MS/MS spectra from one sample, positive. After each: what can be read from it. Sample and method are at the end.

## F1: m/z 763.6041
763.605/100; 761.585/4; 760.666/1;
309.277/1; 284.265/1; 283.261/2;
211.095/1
Unknown. Retention time: 11.5 min.

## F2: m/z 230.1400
230.140/100 = C12H16N5+ precursor; 228.086/6; 190.121/5;
189.113/34 = C10H13N4+; 186.116/3; 174.103/3 = C10H12N3+;
173.095/3; 172.085/17 = C10H10N3+; 163.090/5;
162.078/3 = C7H8N5+; 155.978/3; 150.077/4 = C6H8N5+;
149.084/30; 148.087/51 = C8H10N3+; 148.056/3;
147.087/3; 146.080/3; 145.077/3 = C9H9N2+;
143.080/3; 135.066/3 = C6H7N4+; 133.077/4;
131.059/3 = C8H7N2+; 125.089/3; 125.072/3;
124.087/38 = C6H10N3+; 109.080/3; 107.061/13 = C6H7N2+;
104.050/5 = C7H6N+
Composition C12H16N5+; not identified further. Retention time: 12.3 min.

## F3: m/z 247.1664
230.134/3; 228.140/2; 208.088/2;
207.122/4; 205.149/2; 205.110/2;
190.097/2; 165.113/11 = C8H13N4+; 161.092/2;
156.081/2; 149.093/2; 148.085/21;
147.088/3; 140.977/3; 125.086/9;
124.086/100 = C6H10N3+; 107.057/9
Composition C12H19N6+; not identified further. This ion alone may not settle the call. Retention time: 12.2 min.

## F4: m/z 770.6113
768.563/4; 767.567/3; 591.552/2;
590.548/7 = C38H72NO3+; 574.554/4; 573.546/5;
572.540/14 = C38H70NO2+; 560.535/3; 328.321/5 = C20H42NO2+;
280.263/10 = C18H34NO+; 264.264/2; 263.257/14;
262.253/100 = C18H32N+; 250.252/11 = C17H32N+; 245.227/4;
233.225/5 = C17H29+; 135.117/2
Lipid HexCer 38:2;O3 (C44H83NO9, [M+H]+); chains and positions are not fixed. Retention time: 9.5 min.

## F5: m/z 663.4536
663.450/6; 609.392/2; 608.396/6;
607.389/18 = C38H56O4P+; 553.347/4; 552.331/17;
551.325/47 = C34H48O4P+; 497.278/6 = C30H42O4P+; 496.270/27;
495.265/100 = C30H40O4P+; 440.203/8; 439.201/38 = C26H32O4P+;
383.141/15 = C22H24O4P+; 327.082/3
C42H63O4P, seen as [M+H]+. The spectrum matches Tris(2,4-di-tert-butylphenyl)phosphate, CC(C)(C)c1ccc(OP(=O)(Oc2ccc(C(C)(C)C)cc2C(C)(C)C)Oc2ccc(C(C)(C)C)cc2C(C)(C)C)c(C(C)(C)C)c1 (MSI level 2). Retention time: 10.3 min.

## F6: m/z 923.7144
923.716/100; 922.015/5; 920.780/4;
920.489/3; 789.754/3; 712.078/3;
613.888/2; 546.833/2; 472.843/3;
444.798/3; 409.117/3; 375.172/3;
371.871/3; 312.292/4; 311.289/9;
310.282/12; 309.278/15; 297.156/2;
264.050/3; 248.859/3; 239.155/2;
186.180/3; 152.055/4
Not annotated. Retention time: 12.2 min.

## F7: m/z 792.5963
792.592/100 = C44H83NNaO9+ precursor; 790.705/2; 790.574/2;
734.479/2; 612.523/2; 377.295/2;
349.176/2; 309.288/3; 296.299/2;
296.049/2; 269.251/2; 265.123/2 = C18H17O2+;
240.105/2; 227.194/2; 205.044/2;
197.059/2 = C13H9O2+; 194.045/2 = C9H8NO4+; 187.073/3 = C10H12NaO2+;
175.144/4; 159.114/3; 152.017/2;
149.134/4; 147.119/4; 135.113/3;
133.100/6 = C10H13+; 123.114/4; 121.100/3 = C9H13+;
119.084/3 = C9H11+
Lipid HexCer 38:2;O3 (C44H83NO9, [M+Na]+); chains and positions are not fixed. This ion alone may not settle the call. Retention time: 9.6 min.

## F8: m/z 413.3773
413.378/19 = C29H49O+ precursor; 411.362/8; 396.420/8;
395.360/12; 269.160/7; 261.255/8;
259.202/7; 243.209/11 = C18H27+; 241.193/9 = C18H25+;
223.074/8; 213.159/7; 187.152/11;
175.149/8 = C13H19+; 173.131/9 = C13H17+; 159.117/9 = C12H15+;
152.082/7; 145.104/8; 135.115/16;
133.103/8; 124.087/9; 123.076/11;
121.101/12 = C9H13+; 111.115/7; 111.082/7;
110.070/9; 109.064/100 = C7H9O+; 97.064/21 = C6H9O+;
95.084/7
Composition C29H49O+; not identified further. Retention time: 9.8 min.
Ranked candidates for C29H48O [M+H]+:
  CCC1CC2=CC(=O)CCC2(C)C2CCC3(C)C(C(C)CCCC(C)C)CCC3C12: 0.14
  CC(C)CCCC(C)C1CCC2C3C(CCC12C)C1(C)CCC(=O)C=C1CC3(C)C: 0.09
  CC(C)C(C)CCC(C)C1CCC2C3C(C)CC4=CC(=O)CCC4(C)C3CCC12C: 0.05
  none of these: 0.72

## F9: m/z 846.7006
311.286/3; 310.281/17; 309.279/80 = C20H37O2+;
285.270/2; 284.266/16; 283.263/100 = C18H35O2+
Ion C48H96NO10+, likely [M+NH4]+ of C48H92O10; structure open. Likely class: Glycerolipids. Retention time: 11.3 min.
Ranked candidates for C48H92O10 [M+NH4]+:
  CCCCCCCCC=CCCCCCCCC(=O)OCCOCCOCCOCCOCCOCCOCCOC(=O)CCCCCCCCCCCCCCC (in silico): 0.22
  none of these: 0.78

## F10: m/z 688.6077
311.293/6 = C20H39O2+; 284.266/17; 283.263/100 = C18H35O2+;
255.233/5 = C16H31O2+
Ion C40H82NO7+, likely [M+NH4]+ of C40H78O7; structure open. Retention time: 11.6 min.
Ranked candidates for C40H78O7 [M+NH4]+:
  CCCCCCCCCCCCCCCC(=O)OCCOCCOCCOCCOC(=O)CCCCCCCCCCCCCCC: 0.45
  CCCCCCCCCCCCCCCCCC(=O)OCCOCCOCCOCCOC(=O)CCCCCCCCCCCCC (in silico): 0.07
  none of these: 0.48

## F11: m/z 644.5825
579.390/2; 311.298/3; 286.986/3;
284.266/20; 283.263/100 = C18H35O2+; 282.993/2;
255.228/5; 186.092/2
Ion C38H78NO6+, likely [M+NH4]+ of C38H74O6; structure open. Retention time: 11.8 min.
Ranked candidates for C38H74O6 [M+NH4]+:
  2-[2-(2-hexadecanoyloxyethoxy)ethoxy]ethyl hexadecanoate, CCCCCCCCCCCCCCCC(=O)OCCOCCOCCOC(=O)CCCCCCCCCCCCCCC: 0.48
  none of these: 0.52

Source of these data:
Species: Actinomycetes
Title: T ISH SEVEN STRAIN MODELLING
